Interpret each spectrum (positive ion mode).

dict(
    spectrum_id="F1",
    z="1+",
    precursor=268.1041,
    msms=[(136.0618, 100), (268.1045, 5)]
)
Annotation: Best ion formula, uncertain: C10H14N5O4+. Retention time: 279 s. CE 35.
Fragment ions: 136.0618 C5H6N5+ | 268.1045 C10H14N5O4+ (precursor)
Chance of each structure for C10H13N5O4 [M+H]+: 2-(hydroxymethyl)-5-(2-imino-1H-purin-9-yl)oxolane-3,4-diol, N=c1nc2c(c[nH]1)ncn2C1OC(CO)C(O)C1O, p=0.24 | Adenosine, Nc1ncnc2c1ncn2C1OC(CO)C(O)C1O, p=0.07 | Nc1nncc2c1ncn2C1OC(CO)C(O)C1O, p=0.06 | 2-(6-aminopurin-9-yl)-5-methoxyoxolane-3,4-diol, COC1OC(n2cnc3c(N)ncnc32)C(O)C1O, p=0.06 | 2-(6-aminopurin-9-yl)oxane-3,4,5-triol, Nc1ncnc2c1ncn2C1OCC(O)C(O)C1O, p=0.04 | not listed, p=0.53

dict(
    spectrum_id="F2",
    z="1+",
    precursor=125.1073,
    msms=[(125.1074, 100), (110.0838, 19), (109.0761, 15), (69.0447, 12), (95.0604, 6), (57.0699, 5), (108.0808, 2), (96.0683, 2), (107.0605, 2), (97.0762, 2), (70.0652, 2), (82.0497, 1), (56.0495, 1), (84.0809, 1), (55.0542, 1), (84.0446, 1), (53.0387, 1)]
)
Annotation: Composition C7H13N2+; not identified further. Retention time: 279 s. CE 35.
Fragment ions: 53.0387 C4H5+ (C3H8N2 lost) | 55.0542 C4H7+ (C3H6N2 lost) | 56.0495 C3H6N+ (C4H7N lost) | 57.0699 C4H9+ (C3H4N2 lost) | 69.0447 C3H5N2+ (C4H8 lost) | 70.0652 C4H8N+ (C3H5N lost) | 84.0809 C5H10N+ (C2H3N lost) | 95.0604 C5H7N2+ (C2H6 lost) | 97.0762 C5H9N2+ (C2H4 lost) | 108.0808 C7H10N+ (NH3 lost) | 109.0761 C6H9N2+ (CH4 lost) | 125.1074 C7H13N2+ (precursor)

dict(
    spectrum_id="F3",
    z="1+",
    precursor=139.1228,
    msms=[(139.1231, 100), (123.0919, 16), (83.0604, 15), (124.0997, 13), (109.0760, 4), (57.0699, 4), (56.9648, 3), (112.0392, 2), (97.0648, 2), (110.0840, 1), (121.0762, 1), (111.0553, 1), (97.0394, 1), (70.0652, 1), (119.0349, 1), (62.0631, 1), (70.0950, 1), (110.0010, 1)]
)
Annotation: Composition C8H15N2+; not identified further. Retention time: 279 s. CE 35.
Fragment ions: 57.0699 C4H9+ (C4H6N2 lost) | 70.0652 C4H8N+ (C4H7N lost) | 83.0604 C4H7N2+ (C4H8 lost) | 109.0760 C6H9N2+ (C2H6 lost) | 123.0919 C7H11N2+ (CH4 lost) | 139.1231 C8H15N2+ (precursor)

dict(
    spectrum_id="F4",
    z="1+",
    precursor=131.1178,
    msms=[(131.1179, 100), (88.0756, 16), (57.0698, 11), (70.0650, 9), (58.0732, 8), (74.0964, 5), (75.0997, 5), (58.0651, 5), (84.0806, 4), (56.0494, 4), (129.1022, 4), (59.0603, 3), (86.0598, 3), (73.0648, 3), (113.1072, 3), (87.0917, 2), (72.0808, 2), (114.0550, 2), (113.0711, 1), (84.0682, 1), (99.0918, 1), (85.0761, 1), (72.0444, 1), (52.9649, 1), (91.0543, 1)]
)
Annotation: Composition C6H15N2O+; not identified further. Possibly formed in the source. Retention time: 280 s. CE 35.
Fragment ions: 56.0494 C3H6N+ (C3H9NO lost) | 57.0698 C4H9+ (C2H6N2O lost) | 58.0651 C3H8N+ (C3H7NO lost) | 59.0603 C2H7N2+ (C4H8O lost) | 70.0650 C4H8N+ (C2H7NO lost) | 72.0444 C3H6NO+ (C3H9N lost) | 72.0808 C4H10N+ (C2H5NO lost) | 73.0648 C4H9O+ (C2H6N2 lost) | 74.0964 C4H12N+ (C2H3NO lost) | 84.0806 C5H10N+ (CH5NO lost) | 85.0761 C4H9N2+ (C2H6O lost) | 86.0598 C4H8NO+ (C2H7N lost) | 87.0917 C4H11N2+ (C2H4O lost) | 88.0756 C4H10NO+ (C2H5N lost) | 99.0918 C5H11N2+ (CH4O lost) | 113.1072 C6H13N2+ (H2O lost) | 131.1179 C6H15N2O+ (precursor)

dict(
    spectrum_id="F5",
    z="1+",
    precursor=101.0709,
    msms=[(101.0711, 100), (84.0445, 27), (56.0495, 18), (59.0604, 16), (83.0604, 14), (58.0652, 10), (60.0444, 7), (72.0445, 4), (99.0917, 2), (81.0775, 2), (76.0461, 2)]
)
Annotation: Likely formula C4H8N2O ([M+H]+, ion C4H9N2O+). Retention time: 281 s. CE 35.
Fragment ions: 56.0495 C3H6N+ (CH3NO lost) | 58.0652 C3H8N+ (HNCO lost) | 59.0604 C2H7N2+ (C2H2O lost) | 60.0444 C2H6NO+ (C2H3N lost) | 72.0445 C3H6NO+ (CH3N lost) | 83.0604 C4H7N2+ (H2O lost) | 84.0445 C4H6NO+ (NH3 lost) | 101.0711 C4H9N2O+ (precursor)

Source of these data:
Organism: Homo sapiens
MS platform: Thermo Orbitrap Fusion Lumos Tribrid
Clinical group: leukemia
Method: HILIC positive mode
Material: pre-infusion CD19 CAR-T cells
Sample: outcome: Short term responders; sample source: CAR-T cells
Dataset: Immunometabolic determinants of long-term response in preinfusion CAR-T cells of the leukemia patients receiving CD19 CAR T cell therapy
